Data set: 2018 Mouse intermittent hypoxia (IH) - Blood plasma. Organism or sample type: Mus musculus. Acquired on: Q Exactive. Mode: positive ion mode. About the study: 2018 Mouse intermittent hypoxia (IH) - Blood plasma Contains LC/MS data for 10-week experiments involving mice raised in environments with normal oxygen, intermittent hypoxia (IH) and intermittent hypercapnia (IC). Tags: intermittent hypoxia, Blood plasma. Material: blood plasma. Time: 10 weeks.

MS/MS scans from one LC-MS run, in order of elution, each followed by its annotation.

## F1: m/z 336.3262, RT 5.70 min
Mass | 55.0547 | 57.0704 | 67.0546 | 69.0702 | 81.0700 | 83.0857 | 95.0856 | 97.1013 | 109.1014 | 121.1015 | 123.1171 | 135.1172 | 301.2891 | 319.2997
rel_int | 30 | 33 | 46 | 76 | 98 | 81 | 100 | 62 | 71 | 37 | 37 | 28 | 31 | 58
annotation | C4H7+ | C4H9+ | C5H7+ | C5H9+ | C6H9+ | C6H11+ | C7H11+ | C7H13+ | C8H13+ | C9H13+ | C9H15+ | C10H15+ | C22H37+ | C22H39O+
Interpretation: Ion formula C22H42NO+; adduct and structure open. (p = 0.99)

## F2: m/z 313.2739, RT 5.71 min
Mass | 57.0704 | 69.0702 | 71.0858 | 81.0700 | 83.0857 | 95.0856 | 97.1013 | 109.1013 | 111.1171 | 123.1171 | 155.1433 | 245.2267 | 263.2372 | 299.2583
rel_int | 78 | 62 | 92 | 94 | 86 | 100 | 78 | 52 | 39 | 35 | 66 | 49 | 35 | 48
annotation | C4H9+ | C5H9+ | C5H11+ | C6H9+ | C6H11+ | C7H11+ | C7H13+ | C8H13+ | C8H15+ | C9H15+ | C10H19O+ | C18H29+ | C18H31O+ | C18H35O3+
Interpretation: Ion formula C19H37O3+; adduct and structure open. Likely class: Fatty Acyls. (p = 1.00)

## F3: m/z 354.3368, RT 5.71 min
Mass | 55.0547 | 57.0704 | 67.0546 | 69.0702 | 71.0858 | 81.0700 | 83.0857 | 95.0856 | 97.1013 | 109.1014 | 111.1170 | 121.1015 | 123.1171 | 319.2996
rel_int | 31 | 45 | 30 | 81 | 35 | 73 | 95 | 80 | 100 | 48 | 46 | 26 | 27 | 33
annotation | C4H7+ | C4H9+ | C5H7+ | C5H9+ | C5H11+ | C6H9+ | C6H11+ | C7H11+ | C7H13+ | C8H13+ | C8H15+ | C9H13+ | C9H15+ | C22H39O+
Interpretation: Ion formula C22H44NO2+; adduct and structure open. (p = 1.00)

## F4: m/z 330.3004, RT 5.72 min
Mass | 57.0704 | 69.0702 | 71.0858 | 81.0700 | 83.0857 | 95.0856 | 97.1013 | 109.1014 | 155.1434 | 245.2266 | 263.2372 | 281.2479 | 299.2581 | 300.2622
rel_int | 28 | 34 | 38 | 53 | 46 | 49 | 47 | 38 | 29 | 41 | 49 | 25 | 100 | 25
annotation | C4H9+ | C5H9+ | C5H11+ | C6H9+ | C6H11+ | C7H11+ | C7H13+ | C8H13+ | C10H19O+ | C18H29+ | C18H31O+ | C18H33O2+ | C18H35O3+ | -
Interpretation: Ion formula C19H40NO3+; adduct and structure open. (p = 1.00)

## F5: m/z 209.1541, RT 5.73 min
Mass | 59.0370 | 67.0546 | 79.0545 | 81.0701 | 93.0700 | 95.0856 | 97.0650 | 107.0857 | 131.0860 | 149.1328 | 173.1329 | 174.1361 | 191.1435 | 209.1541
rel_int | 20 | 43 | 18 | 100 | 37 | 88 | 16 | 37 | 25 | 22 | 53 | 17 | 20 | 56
annotation | - | C5H7+ | C6H7+ | C6H9+ | C7H9+ | C7H11+ | C6H9O+ | C8H11+ | C10H11+ | C11H17+ | C13H17+ | - | C13H19O+ | C13H21O2+ (precursor)
Interpretation: Ion formula C13H21O2+; adduct and structure open. (p = 1.00)

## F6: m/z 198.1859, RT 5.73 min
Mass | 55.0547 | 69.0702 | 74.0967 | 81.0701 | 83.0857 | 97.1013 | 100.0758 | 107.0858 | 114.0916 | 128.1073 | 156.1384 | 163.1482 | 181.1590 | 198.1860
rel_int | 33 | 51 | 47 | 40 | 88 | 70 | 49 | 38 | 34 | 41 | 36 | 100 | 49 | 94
annotation | C4H7+ | C5H9+ | C4H12N+ | C6H9+ | C6H11+ | C7H13+ | C5H10NO+ | C8H11+ | C6H12NO+ | C7H14NO+ | C9H18NO+ | C12H19+ | C12H21O+ | C12H24NO+ (precursor)
Interpretation: Ion formula C12H24NO+; adduct and structure open. (p = 1.00)

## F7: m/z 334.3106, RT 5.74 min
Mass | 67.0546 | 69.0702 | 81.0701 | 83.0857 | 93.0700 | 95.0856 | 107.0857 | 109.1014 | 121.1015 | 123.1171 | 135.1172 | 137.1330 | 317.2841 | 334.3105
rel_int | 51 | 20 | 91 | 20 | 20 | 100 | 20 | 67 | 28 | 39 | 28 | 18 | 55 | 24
annotation | C5H7+ | C5H9+ | C6H9+ | C6H11+ | C7H9+ | C7H11+ | C8H11+ | C8H13+ | C9H13+ | C9H15+ | C10H15+ | C10H17+ | C22H37O+ | C22H40NO+ (precursor)
Interpretation: Ion formula C22H40NO+; adduct and structure open. (p = 1.00)

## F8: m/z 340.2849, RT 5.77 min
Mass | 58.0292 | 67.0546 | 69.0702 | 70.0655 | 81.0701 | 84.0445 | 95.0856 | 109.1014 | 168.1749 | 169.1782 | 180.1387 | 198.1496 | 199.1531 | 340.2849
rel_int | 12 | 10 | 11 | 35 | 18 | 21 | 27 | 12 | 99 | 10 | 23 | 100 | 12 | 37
annotation | C2H4NO+ | C5H7+ | C5H9+ | C4H8N+ | C6H9+ | C4H6NO+ | C7H11+ | C8H13+ | C11H22N+ | - | C11H18NO+ | C11H20NO2+ | - | C20H38NO3+ (precursor)
Interpretation: Ion formula C20H38NO3+; adduct and structure open. (p = 0.99)

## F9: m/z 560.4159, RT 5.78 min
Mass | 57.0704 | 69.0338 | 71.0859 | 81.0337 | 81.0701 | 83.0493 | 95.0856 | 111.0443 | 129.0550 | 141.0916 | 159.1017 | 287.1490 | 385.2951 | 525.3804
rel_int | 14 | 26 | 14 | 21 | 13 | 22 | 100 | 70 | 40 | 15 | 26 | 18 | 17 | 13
annotation | C4H9+ | C4H5O+ | C5H11+ | C5H5O+ | C6H9+ | C5H7O+ | C7H11+ | C6H7O2+ | C6H9O3+ | C8H13O2+ | C8H15O3+ | C14H23O6+ | C22H41O5+ | C30H53O7+
Interpretation: Ion C30H58NO8+, likely [M+NH4]+ of C30H54O8; structure open. (p = 0.99)

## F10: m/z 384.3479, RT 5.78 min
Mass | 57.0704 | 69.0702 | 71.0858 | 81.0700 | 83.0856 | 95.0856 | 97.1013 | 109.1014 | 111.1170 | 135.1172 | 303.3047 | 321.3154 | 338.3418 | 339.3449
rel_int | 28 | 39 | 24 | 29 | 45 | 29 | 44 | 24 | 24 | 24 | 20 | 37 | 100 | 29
annotation | C4H9+ | C5H9+ | C5H11+ | C6H9+ | C6H11+ | C7H11+ | C7H13+ | C8H13+ | C8H15+ | C10H15+ | C22H39+ | C22H41O+ | C22H44NO+ | -
Interpretation: Ion C23H46NO3+, likely [M+H]+ of C23H45NO3; structure open. (p = 0.98)

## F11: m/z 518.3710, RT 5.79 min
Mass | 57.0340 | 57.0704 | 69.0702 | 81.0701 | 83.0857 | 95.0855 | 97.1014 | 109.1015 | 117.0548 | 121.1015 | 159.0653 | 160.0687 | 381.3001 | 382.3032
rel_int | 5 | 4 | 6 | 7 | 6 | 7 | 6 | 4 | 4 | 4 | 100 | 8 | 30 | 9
annotation | C3H5O+ | - | C5H9+ | C6H9+ | C6H11+ | C7H11+ | C7H13+ | C8H13+ | - | C9H13+ | C7H11O4+ | - | C23H41O4+ | -
Interpretation: Ion C27H52NO8+, likely [M+NH4]+ of C27H48O8; structure open. (p = 0.96).
Chance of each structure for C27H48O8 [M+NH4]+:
- 2,3-diacetyloxypropyl 12-acetyloxyoctadecanoate, CCCCCCC(CCCCCCCCCCC(=O)OCC(COC(C)=O)OC(C)=O)OC(C)=O 0.45
- 1,3-diacetyloxypropan-2-yl 12-acetyloxyoctadecanoate, CCCCCCC(CCCCCCCCCCC(=O)OC(COC(C)=O)COC(C)=O)OC(C)=O 0.07
- CCCCCCCC(CCCCCCCCCC(=O)OCC(COC(C)=O)OC(C)=O)OC(C)=O 0.06
- 2,3-diacetyloxypropyl 9-acetyloxyoctadecanoate, CCCCCCCCCC(CCCCCCCC(=O)OCC(COC(C)=O)OC(C)=O)OC(C)=O 0.04
- 1,3-diacetyloxypropan-2-yl 10-acetyloxyoctadecanoate, CCCCCCCCC(CCCCCCCCC(=O)OC(COC(C)=O)COC(C)=O)OC(C)=O 0.03
- something else 0.35

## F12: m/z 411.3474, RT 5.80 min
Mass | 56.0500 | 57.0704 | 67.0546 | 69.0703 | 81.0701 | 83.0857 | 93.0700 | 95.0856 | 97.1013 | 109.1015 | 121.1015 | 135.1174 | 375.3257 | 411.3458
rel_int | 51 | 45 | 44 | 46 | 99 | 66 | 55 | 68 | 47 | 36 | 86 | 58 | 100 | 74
annotation | - | C4H9+ | C5H7+ | C5H9+ | C6H9+ | C6H11+ | C7H9+ | C7H11+ | C7H13+ | C8H13+ | C9H13+ | C10H15+ | C25H43O2+ | C25H47O4+ (precursor)
Interpretation: Ion formula C25H47O4+; adduct and structure open. (p = 0.99)

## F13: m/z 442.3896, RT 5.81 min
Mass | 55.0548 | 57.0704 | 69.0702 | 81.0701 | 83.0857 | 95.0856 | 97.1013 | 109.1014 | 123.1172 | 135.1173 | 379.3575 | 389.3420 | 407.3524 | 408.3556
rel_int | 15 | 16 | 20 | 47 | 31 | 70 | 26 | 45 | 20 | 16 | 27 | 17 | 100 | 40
annotation | C4H7+ | C4H9+ | C5H9+ | C6H9+ | C6H11+ | C7H11+ | C7H13+ | C8H13+ | C9H15+ | C10H15+ | C25H47O2+ | C26H45O2+ | C26H47O3+ | -
Interpretation: Ion formula C26H52NO4+; adduct and structure open. (p = 1.00)

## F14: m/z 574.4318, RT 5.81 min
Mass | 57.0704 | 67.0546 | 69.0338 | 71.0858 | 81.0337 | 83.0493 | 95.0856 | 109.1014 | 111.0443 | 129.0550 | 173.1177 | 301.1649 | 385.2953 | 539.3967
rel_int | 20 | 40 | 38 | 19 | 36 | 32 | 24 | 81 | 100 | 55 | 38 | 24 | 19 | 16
annotation | C4H9+ | C5H7+ | C4H5O+ | C5H11+ | C5H5O+ | C5H7O+ | C7H11+ | C8H13+ | C6H7O2+ | C6H9O3+ | C9H17O3+ | C15H25O6+ | C22H41O5+ | C31H55O7+
Interpretation: Ion C31H60NO8+, likely [M+NH4]+ of C31H56O8; structure open. (p = 0.99)

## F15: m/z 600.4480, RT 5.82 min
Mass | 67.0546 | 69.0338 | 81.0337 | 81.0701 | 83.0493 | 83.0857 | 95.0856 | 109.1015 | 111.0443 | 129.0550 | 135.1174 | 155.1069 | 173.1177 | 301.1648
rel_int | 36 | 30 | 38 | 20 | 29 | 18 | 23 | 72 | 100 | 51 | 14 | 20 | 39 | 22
annotation | C5H7+ | C4H5O+ | C5H5O+ | C6H9+ | C5H7O+ | C6H11+ | C7H11+ | C8H13+ | C6H7O2+ | C6H9O3+ | C10H15+ | C9H15O2+ | C9H17O3+ | C15H25O6+
Interpretation: Ion C33H62NO8+, likely [M+NH4]+ of C33H58O8; structure open. (p = 0.99)

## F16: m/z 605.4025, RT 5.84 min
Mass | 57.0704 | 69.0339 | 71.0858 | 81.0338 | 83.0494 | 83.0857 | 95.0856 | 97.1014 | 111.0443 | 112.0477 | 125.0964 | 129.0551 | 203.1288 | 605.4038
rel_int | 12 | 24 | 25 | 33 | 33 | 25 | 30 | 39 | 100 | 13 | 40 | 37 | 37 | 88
annotation | C4H9+ | C4H5O+ | C5H11+ | C5H5O+ | C5H7O+ | C6H11+ | C7H11+ | C7H13+ | C6H7O2+ | - | C8H13O+ | C6H9O3+ | C10H19O4+ | C33H58NaO8+ (precursor)
Interpretation: Ion C33H58NaO8+, likely [M+Na]+ of C33H58O8; structure open. This ion alone may not settle the call. (p = 0.90)

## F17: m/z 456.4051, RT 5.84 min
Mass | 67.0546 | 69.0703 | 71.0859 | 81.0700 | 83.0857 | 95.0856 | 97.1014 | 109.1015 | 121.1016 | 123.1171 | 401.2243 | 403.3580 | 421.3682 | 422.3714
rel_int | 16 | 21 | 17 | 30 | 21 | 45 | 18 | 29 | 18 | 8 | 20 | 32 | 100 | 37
annotation | C5H7+ | C5H9+ | C5H11+ | C6H9+ | C6H11+ | C7H11+ | C7H13+ | C8H13+ | C9H13+ | C9H15+ | - | C27H47O2+ | C27H49O3+ | -
Interpretation: Ion C27H54NO4+, likely [M+NH4]+ of C27H50O4; structure open. (p = 0.95)

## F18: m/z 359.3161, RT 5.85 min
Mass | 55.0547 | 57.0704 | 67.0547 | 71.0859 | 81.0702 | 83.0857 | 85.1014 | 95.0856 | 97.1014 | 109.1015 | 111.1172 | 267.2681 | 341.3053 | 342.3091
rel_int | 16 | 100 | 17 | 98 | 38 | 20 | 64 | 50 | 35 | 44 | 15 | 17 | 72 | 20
annotation | C4H7+ | C4H9+ | C5H7+ | C5H11+ | C6H9+ | C6H11+ | C6H13+ | C7H11+ | C7H13+ | C8H13+ | C8H15+ | C18H35O+ | C21H41O3+ | -
Interpretation: C21H42O4, seen as [M+H]+: MG 18:0.

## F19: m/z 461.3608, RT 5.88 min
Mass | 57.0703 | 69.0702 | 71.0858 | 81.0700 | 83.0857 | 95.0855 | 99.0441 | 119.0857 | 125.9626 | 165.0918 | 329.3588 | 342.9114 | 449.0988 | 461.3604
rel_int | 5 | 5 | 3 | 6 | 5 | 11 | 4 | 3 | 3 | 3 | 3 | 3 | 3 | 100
annotation | C4H9+ | C5H9+ | C5H11+ | C6H9+ | C6H11+ | C7H11+ | C5H7O2+ | C9H11+ | - | C10H13O2+ | - | - | - | C27H50NaO4+ (precursor)
Interpretation: Ion C27H50NaO4+, likely [M+Na]+ of C27H50O4; structure open. This ion alone may not settle the call. (p = 0.92)

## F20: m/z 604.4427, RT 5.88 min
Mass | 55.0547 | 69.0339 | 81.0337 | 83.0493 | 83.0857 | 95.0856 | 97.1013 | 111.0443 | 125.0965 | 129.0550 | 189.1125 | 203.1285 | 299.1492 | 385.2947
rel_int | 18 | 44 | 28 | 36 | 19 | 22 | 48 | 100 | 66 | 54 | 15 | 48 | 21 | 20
annotation | C4H7+ | C4H5O+ | C5H5O+ | C5H7O+ | C6H11+ | C7H11+ | C7H13+ | C6H7O2+ | C8H13O+ | C6H9O3+ | C9H17O4+ | C10H19O4+ | C15H23O6+ | C22H41O5+
Interpretation: Ion C32H62NO9+, likely [M+NH4]+ of C32H58O9; structure open. (p = 1.00)

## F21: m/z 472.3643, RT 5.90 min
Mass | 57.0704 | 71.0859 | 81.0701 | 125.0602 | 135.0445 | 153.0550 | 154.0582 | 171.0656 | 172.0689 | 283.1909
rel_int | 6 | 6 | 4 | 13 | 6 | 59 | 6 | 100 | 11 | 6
annotation | C4H9+ | C5H11+ | C6H9+ | C7H9O2+ | C8H7O2+ | C8H9O3+ | - | C8H11O4+ | - | C16H27O4+
Interpretation: Ion C26H50NO6+, likely [M+NH4]+ of C26H46O6; structure open. (p = 0.93)

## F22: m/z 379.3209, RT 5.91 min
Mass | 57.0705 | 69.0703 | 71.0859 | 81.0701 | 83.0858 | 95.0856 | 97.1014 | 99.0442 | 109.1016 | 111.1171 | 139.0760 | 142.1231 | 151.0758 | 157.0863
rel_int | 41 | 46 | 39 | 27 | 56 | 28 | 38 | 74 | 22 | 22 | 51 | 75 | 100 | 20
annotation | C4H9+ | C5H9+ | C5H11+ | C6H9+ | C6H11+ | C7H11+ | C7H13+ | C5H7O2+ | C8H13+ | C8H15+ | C8H11O2+ | - | C9H11O2+ | C8H13O3+
Interpretation: Ion formula C24H43O3+; adduct and structure open. (p = 0.93)

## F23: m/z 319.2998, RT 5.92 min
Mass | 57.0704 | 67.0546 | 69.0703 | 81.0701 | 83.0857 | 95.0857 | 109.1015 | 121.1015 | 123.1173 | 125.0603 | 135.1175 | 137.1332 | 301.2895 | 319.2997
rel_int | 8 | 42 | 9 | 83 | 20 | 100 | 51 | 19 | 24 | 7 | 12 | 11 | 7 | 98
annotation | C4H9+ | C5H7+ | C5H9+ | C6H9+ | C6H11+ | C7H11+ | C8H13+ | C9H13+ | C9H15+ | - | C10H15+ | C10H17+ | C22H37+ | C22H39O+ (precursor)
Interpretation: Ion formula C22H39O+; adduct and structure open. (p = 1.00)

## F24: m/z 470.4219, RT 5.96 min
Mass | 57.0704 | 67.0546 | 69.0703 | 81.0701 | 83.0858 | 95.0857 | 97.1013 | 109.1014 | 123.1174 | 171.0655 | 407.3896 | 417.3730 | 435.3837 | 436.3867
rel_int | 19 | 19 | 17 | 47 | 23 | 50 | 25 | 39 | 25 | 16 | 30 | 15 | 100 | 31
annotation | C4H9+ | C5H7+ | C5H9+ | C6H9+ | C6H11+ | C7H11+ | C7H13+ | C8H13+ | C9H15+ | C8H11O4+ | C27H51O2+ | C28H49O2+ | C28H51O3+ | -
Interpretation: Ion C28H56NO4+, likely [M+NH4]+ of C28H52O4; structure open. (p = 0.99)

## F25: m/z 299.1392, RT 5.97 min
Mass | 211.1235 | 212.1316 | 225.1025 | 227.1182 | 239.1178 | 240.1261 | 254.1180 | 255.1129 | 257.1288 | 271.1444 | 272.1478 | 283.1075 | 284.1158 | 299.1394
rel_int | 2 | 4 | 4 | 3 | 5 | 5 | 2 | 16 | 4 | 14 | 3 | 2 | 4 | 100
annotation | C14H15N2+ | C14H16N2+• | C14H13N2O+ | C14H15N2O+ | C15H15N2O+ | C15H16N2O+• | C16H16NO2+ | C15H15N2O2+ | C15H17N2O2+ | C16H19N2O2+ | - | C16H15N2O3+ | C16H16N2O3+• | C17H19N2O3+ (precursor)
Interpretation: Tentative composition C17H19N2O3+. (p = 0.52)

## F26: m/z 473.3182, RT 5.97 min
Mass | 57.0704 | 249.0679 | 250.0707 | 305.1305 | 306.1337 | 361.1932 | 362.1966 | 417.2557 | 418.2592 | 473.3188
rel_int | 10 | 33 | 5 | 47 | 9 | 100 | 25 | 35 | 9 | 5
annotation | C4H9+ | C13H14O3P+ | - | C17H22O3P+ | - | C21H30O3P+ | - | C25H38O3P+ | - | C29H46O3P+ (precursor)
Interpretation: Ion C29H46O3P+, likely [M+H]+ of C29H45O3P; structure open. (p = 0.94).
Chance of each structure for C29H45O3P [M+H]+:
- CC(C)(C)c1ccc(OP(C)(=O)Oc2ccc(C(C)(C)C)cc2C(C)(C)C)c(C(C)(C)C)c1 0.25
- bis(2,4-ditert-butylphenyl) methyl phosphite, COP(Oc1ccc(C(C)(C)C)cc1C(C)(C)C)Oc1ccc(C(C)(C)C)cc1C(C)(C)C 0.14
- Cc1cc(C(C)(C)C)c(OP(O)Oc2ccc(C(C)(C)C)cc2C(C)(C)C)c(C(C)(C)C)c1 0.11
- something else 0.50

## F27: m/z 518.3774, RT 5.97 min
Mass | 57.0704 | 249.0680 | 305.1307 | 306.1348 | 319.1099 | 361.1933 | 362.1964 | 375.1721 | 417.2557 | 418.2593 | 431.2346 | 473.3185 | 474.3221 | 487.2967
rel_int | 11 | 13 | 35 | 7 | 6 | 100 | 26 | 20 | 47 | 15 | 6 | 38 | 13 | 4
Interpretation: No annotation.

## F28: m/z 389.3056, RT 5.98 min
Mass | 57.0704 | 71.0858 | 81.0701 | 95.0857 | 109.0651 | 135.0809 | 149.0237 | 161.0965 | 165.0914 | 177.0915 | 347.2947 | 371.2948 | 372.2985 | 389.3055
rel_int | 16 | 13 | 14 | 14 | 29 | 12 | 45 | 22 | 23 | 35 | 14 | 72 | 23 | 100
annotation | C4H9+ | C5H11+ | C6H9+ | C7H11+ | C7H9O+ | C9H11O+ | C8H5O3+ | C11H13O+ | C10H13O2+ | C11H13O2+ | C23H39O2+ | C25H39O2+ | - | C25H41O3+ (precursor)
Interpretation: Ion formula C25H41O3+; adduct and structure open. (p = 0.98)

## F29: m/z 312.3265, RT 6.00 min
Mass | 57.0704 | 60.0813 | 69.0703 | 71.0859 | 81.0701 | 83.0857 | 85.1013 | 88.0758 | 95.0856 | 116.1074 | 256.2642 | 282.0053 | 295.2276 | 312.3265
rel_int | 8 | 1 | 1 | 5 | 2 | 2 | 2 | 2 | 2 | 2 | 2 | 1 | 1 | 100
annotation | C4H9+ | C3H10N+ | C5H9+ | C5H11+ | C6H9+ | C6H11+ | C6H13+ | C4H10NO+ | C7H11+ | C6H14NO+ | C16H34NO+ | - | - | C20H42NO+ (precursor)
Interpretation: Ion C20H42NO+, likely [M+H]+ of C20H41NO; structure open. (p = 0.94)

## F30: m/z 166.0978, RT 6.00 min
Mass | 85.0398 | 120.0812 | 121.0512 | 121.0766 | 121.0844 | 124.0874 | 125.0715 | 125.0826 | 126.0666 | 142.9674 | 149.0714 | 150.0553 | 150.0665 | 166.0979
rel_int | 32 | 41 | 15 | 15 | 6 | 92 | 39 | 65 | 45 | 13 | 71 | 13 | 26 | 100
annotation | C3H5N2O+ | - | - | C7H9N2+ | - | C6H10N3+ | C6H9N2O+ | - | C5H8N3O+ | - | C8H9N2O+ | - | C7H8N3O+ | C8H12N3O+ (precursor)
Interpretation: Ion formula C8H12N3O+; adduct and structure open. (p = 0.96)

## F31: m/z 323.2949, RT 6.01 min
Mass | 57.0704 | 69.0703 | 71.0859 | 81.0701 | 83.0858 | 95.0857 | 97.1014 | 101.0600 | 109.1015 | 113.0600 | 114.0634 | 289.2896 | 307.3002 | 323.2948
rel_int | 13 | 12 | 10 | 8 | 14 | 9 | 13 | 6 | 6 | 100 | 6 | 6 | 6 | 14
annotation | C4H9+ | C5H9+ | C5H11+ | C6H9+ | C6H11+ | C7H11+ | C7H13+ | C5H9O2+ | C8H13+ | C6H9O2+ | - | - | - | C21H39O2+ (precursor)
Interpretation: Ion formula C21H39O2+; adduct and structure open. (p = 1.00)

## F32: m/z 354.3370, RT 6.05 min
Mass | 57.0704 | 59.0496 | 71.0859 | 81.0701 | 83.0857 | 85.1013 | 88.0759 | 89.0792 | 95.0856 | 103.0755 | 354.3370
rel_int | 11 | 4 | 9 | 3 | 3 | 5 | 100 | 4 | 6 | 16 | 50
annotation | C4H9+ | - | C5H11+ | - | - | C6H13+ | C4H10NO+ | - | C7H11+ | C5H11O2+ | C22H44NO2+ (precursor)
Interpretation: Ion formula C22H44NO2+; adduct and structure open. (p = 1.00).
Chance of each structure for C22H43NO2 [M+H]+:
- 1-morpholin-4-yloctadecan-1-one, CCCCCCCCCCCCCCCCCC(=O)N1CCOCC1 0.17
- something else 0.83

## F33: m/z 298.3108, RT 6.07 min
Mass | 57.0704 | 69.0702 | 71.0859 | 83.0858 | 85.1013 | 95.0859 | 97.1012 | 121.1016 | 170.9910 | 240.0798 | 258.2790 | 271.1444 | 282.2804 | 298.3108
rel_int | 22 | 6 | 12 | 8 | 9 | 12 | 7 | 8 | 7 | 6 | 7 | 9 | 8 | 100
annotation | C4H9+ | C5H9+ | C5H11+ | C6H11+ | C6H13+ | C7H11+ | C7H13+ | C9H13+ | - | - | C16H36NO+ | - | C18H36NO+ | C19H40NO+ (precursor)
Interpretation: Ion formula C19H40NO+; adduct and structure open. (p = 0.97)
